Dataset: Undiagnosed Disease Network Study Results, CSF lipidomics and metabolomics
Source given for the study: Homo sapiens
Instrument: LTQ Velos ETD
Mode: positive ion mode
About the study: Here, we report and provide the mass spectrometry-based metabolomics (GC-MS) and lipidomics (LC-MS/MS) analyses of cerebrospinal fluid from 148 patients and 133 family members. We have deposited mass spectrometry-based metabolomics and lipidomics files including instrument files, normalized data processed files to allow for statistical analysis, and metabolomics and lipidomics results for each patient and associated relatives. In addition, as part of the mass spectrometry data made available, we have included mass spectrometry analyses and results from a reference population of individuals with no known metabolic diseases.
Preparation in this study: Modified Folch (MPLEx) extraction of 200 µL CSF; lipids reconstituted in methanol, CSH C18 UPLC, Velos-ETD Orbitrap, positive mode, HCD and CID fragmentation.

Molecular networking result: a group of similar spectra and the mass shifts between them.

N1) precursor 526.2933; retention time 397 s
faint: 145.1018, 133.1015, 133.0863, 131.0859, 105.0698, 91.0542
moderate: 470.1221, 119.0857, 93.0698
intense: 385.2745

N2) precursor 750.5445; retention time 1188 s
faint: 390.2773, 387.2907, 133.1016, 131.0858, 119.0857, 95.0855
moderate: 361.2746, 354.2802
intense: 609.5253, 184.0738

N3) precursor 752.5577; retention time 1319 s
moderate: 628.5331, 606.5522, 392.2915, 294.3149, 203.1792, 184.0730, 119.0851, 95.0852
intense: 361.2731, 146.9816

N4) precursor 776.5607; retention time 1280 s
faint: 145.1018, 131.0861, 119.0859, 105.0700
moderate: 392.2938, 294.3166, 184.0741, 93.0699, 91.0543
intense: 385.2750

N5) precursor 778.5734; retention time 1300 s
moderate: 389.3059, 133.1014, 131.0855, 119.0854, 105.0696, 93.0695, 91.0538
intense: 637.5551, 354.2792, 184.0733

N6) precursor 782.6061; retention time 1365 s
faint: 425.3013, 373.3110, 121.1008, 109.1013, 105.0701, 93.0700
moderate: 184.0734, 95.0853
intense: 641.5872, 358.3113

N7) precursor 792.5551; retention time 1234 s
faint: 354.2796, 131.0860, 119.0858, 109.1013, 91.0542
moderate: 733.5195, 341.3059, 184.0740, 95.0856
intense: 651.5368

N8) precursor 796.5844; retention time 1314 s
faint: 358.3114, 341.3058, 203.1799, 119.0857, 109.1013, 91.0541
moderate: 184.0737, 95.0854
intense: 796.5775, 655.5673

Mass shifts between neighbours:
N5 = N1 +C18H36 (252.2801)
N4 = N1 +C18H34 (250.2674)
N5 = N2 +C2H4 (28.0289)
N7 = N5 +O -H2 (13.9817)
N6 = N5 +H4 (4.0327)
N4 = N3 +C2 (24.0031)
N8 = N7 +H4 (4.0293)

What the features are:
N1: Lipid: LPE 22:6 (C27H44NO7P, [M+H]+).
N5: The ion is C45H81NO7P+. Class: Glycerophospholipids. Confidence 1.00.
N4: The ion is C45H79NO7P+. Class: Glycerophospholipids.
N2: The ion is C43H77NO7P+. Class: Glycerophospholipids. Confidence 0.99.
N7: The ion is C45H79NO8P+. Class: Glycerophospholipids.
N6: The ion is C45H85NO7P+. Class: Glycerophospholipids.
N3: The ion is C43H79NO7P+. Class: Glycerophospholipids.
N8: The ion is C45H83NO8P+. Class: Glycerophospholipids.
